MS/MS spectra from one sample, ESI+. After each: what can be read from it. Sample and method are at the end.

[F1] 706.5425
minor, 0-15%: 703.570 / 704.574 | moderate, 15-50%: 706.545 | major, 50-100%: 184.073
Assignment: Fragments are those of a phosphatidylcholine. Mass fits PC 30:0, C38H76NO8P, as [M+H]+. Sum composition; the individual chains are not resolved. Eluted at 10.7 min.
Peaks:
- 184.073 C5H15NO4P+
- 706.545 C38H77NO8P+ precursor

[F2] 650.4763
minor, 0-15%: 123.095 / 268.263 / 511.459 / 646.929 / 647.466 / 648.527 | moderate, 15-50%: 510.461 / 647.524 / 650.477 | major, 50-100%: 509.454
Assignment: Level 3: PE 29:0 | C34H68NO8P | [M+H]+. Eluted at 12.2 min.
Peaks:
- 268.263 C17H34NO+
- 509.454 C32H61O4+
- 650.477 C34H69NO8P+ precursor

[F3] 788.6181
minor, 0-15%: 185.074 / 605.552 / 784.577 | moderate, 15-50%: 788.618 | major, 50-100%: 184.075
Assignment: Level 3: PC 36:1 | C44H86NO8P | [M+H]+. Only the total of carbons and double bonds is known. Eluted at 10.7 min.
Peaks:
- 605.552 C39H73O4+
- 788.618 C44H87NO8P+ precursor

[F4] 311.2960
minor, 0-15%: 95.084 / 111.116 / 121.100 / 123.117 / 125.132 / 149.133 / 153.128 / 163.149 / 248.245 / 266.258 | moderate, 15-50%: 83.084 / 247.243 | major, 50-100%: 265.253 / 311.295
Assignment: C20H39O2+; most likely C20H38O2 as [M+H]+. No structure assigned. (p = 0.95). Eluted at 10.3 min.
Peaks:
- 83.084 C6H11+
- 95.084 C7H11+
- 111.116 C8H15+
- 121.100 C9H13+
- 123.117 C9H15+
- 125.132 C9H17+
- 149.133 C11H17+
- 153.128 C10H17O+
- 163.149 C12H19+
- 247.243 C18H31+ (loss of C2H8O2)
- 265.253 C18H33O+ (loss of C2H6O)
- 311.295 C20H39O2+ precursor

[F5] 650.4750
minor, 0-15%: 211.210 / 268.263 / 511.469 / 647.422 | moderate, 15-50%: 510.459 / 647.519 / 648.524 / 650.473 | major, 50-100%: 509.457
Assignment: phosphatidylethanolamine; PE 29:0; C34H68NO8P; [M+H]+. Only the total of carbons and double bonds is known. Eluted at 12.2 min.
Peaks:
- 268.263 C17H34NO+
- 509.457 C32H61O4+
- 650.473 C34H69NO8P+ precursor

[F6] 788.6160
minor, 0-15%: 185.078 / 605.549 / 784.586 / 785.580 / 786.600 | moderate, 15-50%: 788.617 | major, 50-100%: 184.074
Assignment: Fragments are those of a phosphatidylcholine. Mass fits PC 36:1, C44H86NO8P, as [M+H]+. Only the total of carbons and double bonds is known. Eluted at 11.7 min.

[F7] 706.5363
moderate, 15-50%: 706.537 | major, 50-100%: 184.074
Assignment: phosphatidylcholine; PC 30:0; C38H76NO8P; [M+H]+. Eluted at 10.8 min.
Peaks:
- 184.074 C5H15NO4P+
- 706.537 C38H77NO8P+ precursor

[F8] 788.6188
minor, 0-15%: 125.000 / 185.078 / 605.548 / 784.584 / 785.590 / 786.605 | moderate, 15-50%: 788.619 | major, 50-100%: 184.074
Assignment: Lipid: PC 36:1 (C44H86NO8P, [M+H]+). Sum composition; the individual chains are not resolved. Eluted at 11.8 min.
Peaks:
- 125.000 C2H6O4P+
- 788.619 C44H87NO8P+ precursor

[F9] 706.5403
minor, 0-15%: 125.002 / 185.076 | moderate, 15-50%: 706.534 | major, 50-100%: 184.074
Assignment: Lipid: PC 30:0 (C38H76NO8P, [M+H]+). Eluted at 10.9 min.

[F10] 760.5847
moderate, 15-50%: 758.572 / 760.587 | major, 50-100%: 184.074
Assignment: Fragments are those of a phosphatidylcholine. Mass fits PC 34:1, C42H82NO8P, as [M+H]+. Eluted at 11.4 min.

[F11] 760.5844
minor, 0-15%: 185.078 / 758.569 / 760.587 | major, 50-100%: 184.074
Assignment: Fragments are those of a phosphatidylcholine. Mass fits PC 34:1, C42H82NO8P, as [M+H]+. Eluted at 11.5 min.

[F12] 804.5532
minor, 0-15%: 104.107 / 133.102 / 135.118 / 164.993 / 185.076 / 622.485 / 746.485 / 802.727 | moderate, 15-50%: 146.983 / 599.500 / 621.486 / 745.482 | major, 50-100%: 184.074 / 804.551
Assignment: Ion formula C44H80NNaO8P+; adduct and structure open. (p = 0.98). Eluted at 10.3 min.
Peaks:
- 104.107 C5H14NO+
- 133.102 C10H13+
- 135.118 C10H15+
- 164.993 C2H7NaO5P+
- 745.482 C41H71NaO8P+ (loss of C3H9N)
- 804.551 C44H80NNaO8P+ precursor

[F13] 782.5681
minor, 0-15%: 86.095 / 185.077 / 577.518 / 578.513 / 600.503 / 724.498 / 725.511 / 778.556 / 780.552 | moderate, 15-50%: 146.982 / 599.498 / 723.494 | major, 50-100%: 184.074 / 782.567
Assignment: Ion formula C42H82NNaO8P+; adduct and structure open. (p = 0.97). Eluted at 10.3 min.
Peaks:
- 86.095 C5H12N+
- 146.982 C2H5NaO4P+
- 723.494 C39H73NaO8P+ (loss of C3H9N)
- 725.511 C39H75NaO8P+ (loss of C3H7N)
- 782.567 C42H82NNaO8P+ precursor

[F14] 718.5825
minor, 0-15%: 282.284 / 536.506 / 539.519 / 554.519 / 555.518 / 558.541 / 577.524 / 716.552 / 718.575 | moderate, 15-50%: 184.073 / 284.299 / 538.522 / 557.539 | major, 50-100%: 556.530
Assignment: Lipid HexCer 34:0;O3 (C40H79NO9, [M+H]+); chains and positions are not fixed. (p = 0.92). Eluted at 12.0 min.
Peaks:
- 536.506 C34H66NO3+
- 538.522 C34H68NO3+
- 539.519 C38H67O+
- 554.519 C34H68NO4+
- 555.518 C38H67O2+
- 556.530 C34H70NO4+
- 577.524 C37H69O4+

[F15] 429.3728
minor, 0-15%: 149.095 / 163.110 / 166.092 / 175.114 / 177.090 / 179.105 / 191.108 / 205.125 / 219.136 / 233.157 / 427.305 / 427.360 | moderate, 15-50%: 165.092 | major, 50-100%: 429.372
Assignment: Ion formula C29H49O2+; adduct and structure open. (p = 0.95). Eluted at 12.7 min.
Peaks:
- 149.095 C10H13O+
- 163.110 C11H15O+
- 165.092 C10H13O2+
- 175.114 C12H15O+
- 177.090 C11H13O2+
- 191.108 C12H15O2+
- 205.125 C13H17O2+
- 219.136 C14H19O2+
- 429.372 C29H49O2+ precursor

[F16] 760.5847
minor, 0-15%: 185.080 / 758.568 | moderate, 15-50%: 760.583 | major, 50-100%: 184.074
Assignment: Lipid: PC 34:1 (C42H82NO8P, [M+H]+). Eluted at 11.2 min.
Peaks:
- 184.074 C5H15NO4P+
- 760.583 C42H83NO8P+ precursor

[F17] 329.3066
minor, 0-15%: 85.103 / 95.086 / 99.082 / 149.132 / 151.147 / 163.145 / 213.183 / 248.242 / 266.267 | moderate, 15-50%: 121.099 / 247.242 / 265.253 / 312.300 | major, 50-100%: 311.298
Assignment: C20H41O3+; most likely C20H40O3 as [M+H]+. No structure assigned. (p = 0.96). Eluted at 10.4 min.
Peaks:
- 95.086 C7H11+
- 99.082 C6H11O+
- 149.132 C11H17+
- 151.147 C11H19+
- 213.183 C13H25O2+
- 247.242 C18H31+ (loss of C2H10O3)
- 265.253 C18H33O+ (loss of C2H8O2)
- 311.298 C20H39O2+ (loss of H2O)
Ranked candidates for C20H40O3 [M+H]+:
- 9% ethyl 12-hydroxyoctadecanoate, CCCCCCC(O)CCCCCCCCCCC(=O)OCC
- 7% ethyl 10-hydroxyoctadecanoate, CCCCCCCCC(O)CCCCCCCCC(=O)OCC
- 6% ethyl 9-hydroxyoctadecanoate, CCCCCCCCCC(O)CCCCCCCC(=O)OCC
- 78% none of these

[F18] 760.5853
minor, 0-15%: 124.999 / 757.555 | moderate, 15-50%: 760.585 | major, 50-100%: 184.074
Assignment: [M+H]+ of PC 34:1, C42H82NO8P (rule-based lipid annotation). Only the total of carbons and double bonds is known. Eluted at 10.4 min.
Peaks:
- 124.999 C2H6O4P+
- 760.585 C42H83NO8P+ precursor

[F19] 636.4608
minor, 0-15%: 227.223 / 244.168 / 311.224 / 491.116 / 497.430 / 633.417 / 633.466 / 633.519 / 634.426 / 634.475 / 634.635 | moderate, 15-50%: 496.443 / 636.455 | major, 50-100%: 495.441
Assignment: Lipid: PE 28:0 (C33H66NO8P, [M+H]+). Eluted at 11.9 min.
Peaks:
- 244.168 C16H22NO+
- 311.224 C18H31O4+
- 495.441 C31H59O4+
- 636.455 C33H67NO8P+ precursor

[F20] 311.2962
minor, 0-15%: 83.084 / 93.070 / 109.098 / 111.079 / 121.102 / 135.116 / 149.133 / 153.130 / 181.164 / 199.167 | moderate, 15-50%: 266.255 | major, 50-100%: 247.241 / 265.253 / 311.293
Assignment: C20H39O2+; most likely C20H38O2 as [M+H]+. No structure assigned. (p = 0.93). Eluted at 10.3 min.
Peaks:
- 93.070 C7H9+
- 121.102 C9H13+
- 135.116 C10H15+
- 149.133 C11H17+
- 247.241 C18H31+ (loss of C2H8O2)
- 265.253 C18H33O+ (loss of C2H6O)
- 311.293 C20H39O2+ precursor

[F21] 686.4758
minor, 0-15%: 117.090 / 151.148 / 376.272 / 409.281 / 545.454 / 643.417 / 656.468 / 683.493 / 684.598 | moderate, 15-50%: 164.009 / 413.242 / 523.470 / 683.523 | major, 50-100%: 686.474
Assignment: Lipid PE 30:0 (C35H70NO8P, [M+Na]+); chains and positions are not fixed. This ion alone may not settle the call. (p = 0.91). Eluted at 12.9 min.
Peaks:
- 117.090 C6H13O2+
- 413.242 C20H39NaO5P+
- 545.454 C33H62NaO4+
- 656.468 C34H68NNaO7P+ (loss of CH2O)
- 686.474 C35H70NNaO8P+ precursor

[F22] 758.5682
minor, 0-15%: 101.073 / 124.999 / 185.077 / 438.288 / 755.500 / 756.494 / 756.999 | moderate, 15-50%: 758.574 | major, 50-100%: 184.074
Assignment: Fragments are those of a phosphatidylcholine. Mass fits PC 34:2, C42H80NO8P, as [M+H]+. Eluted at 12.5 min.
Peaks:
- 124.999 C2H6O4P+
- 184.074 C5H15NO4P+
- 758.574 C42H81NO8P+ precursor

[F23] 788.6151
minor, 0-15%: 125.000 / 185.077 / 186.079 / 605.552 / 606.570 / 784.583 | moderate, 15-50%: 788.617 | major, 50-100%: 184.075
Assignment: Lipid: PC 36:1 (C44H86NO8P, [M+H]+). Sum composition; the individual chains are not resolved. Eluted at 10.7 min.
Peaks:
- 125.000 C2H6O4P+
- 605.552 C39H73O4+
- 788.617 C44H87NO8P+ precursor

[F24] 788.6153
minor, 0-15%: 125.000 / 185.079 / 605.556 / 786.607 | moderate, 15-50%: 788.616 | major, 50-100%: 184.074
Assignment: Level 3: PC 36:1 | C44H86NO8P | [M+H]+. Sum composition; the individual chains are not resolved. Eluted at 11.4 min.
Peaks:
- 125.000 C2H6O4P+
- 605.556 C39H73O4+
- 788.616 C44H87NO8P+ precursor

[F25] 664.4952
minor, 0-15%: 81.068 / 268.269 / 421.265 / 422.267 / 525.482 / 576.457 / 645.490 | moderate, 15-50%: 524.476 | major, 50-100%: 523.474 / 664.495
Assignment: Fragments are those of a phosphatidylethanolamine. Mass fits PE 30:0, C35H70NO8P, as [M+H]+. Sum composition; the individual chains are not resolved. Eluted at 12.8 min.
Peaks:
- 523.474 C33H63O4+
- 664.495 C35H71NO8P+ precursor

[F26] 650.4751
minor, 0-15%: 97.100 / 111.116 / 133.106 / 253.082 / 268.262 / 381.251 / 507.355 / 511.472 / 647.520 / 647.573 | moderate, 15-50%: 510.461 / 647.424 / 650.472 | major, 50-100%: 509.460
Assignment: Fragments are those of a phosphatidylethanolamine. Mass fits PE 29:0, C34H68NO8P, as [M+H]+. Eluted at 12.2 min.
Peaks:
- 97.100 C7H13+
- 111.116 C8H15+
- 253.082 C9H18O6P+
- 268.262 C17H34NO+
- 509.460 C32H61O4+
- 511.472 C32H63O4+
- 650.472 C34H69NO8P+ precursor

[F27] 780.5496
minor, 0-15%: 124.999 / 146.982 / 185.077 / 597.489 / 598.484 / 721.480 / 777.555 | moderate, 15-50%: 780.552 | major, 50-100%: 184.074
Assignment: C44H79NO8P+; most likely C44H78NO8P as [M+H]+. No structure assigned. (p = 0.91). Eluted at 11.8 min.
Peaks:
- 124.999 C2H6O4P+
- 721.480 C41H70O8P+ (loss of C3H9N)
- 780.552 C44H79NO8P+ precursor

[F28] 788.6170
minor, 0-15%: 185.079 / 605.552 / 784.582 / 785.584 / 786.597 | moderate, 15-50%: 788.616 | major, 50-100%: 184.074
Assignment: PC 36:1, C44H86NO8P, [M+H]+; phosphatidylcholine by its class-specific fragments. Eluted at 11.7 min.
Peaks:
- 605.552 C39H73O4+
- 788.616 C44H87NO8P+ precursor

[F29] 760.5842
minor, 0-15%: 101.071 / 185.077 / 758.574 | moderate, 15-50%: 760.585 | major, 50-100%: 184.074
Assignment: Lipid: PC 34:1 (C42H82NO8P, [M+H]+). Only the total of carbons and double bonds is known. Eluted at 11.3 min.

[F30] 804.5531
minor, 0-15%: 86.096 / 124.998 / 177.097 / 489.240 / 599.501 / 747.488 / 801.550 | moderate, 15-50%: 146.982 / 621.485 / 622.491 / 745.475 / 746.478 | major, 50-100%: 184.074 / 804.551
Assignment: Ion formula C44H80NNaO8P+; adduct and structure open. (p = 0.98). Eluted at 11.2 min.
Peaks:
- 86.096 C5H12N+
- 146.982 C2H5NaO4P+
- 489.240 C25H39NaO6P+
- 745.475 C41H71NaO8P+ (loss of C3H9N)
- 746.478 C40H70NNaO8P+ (loss of C4H10)
- 747.488 C41H73NaO8P+ (loss of C3H7N)
- 804.551 C44H80NNaO8P+ precursor

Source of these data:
Organism or sample type: Mus musculus
MS platform: maXis
Preparation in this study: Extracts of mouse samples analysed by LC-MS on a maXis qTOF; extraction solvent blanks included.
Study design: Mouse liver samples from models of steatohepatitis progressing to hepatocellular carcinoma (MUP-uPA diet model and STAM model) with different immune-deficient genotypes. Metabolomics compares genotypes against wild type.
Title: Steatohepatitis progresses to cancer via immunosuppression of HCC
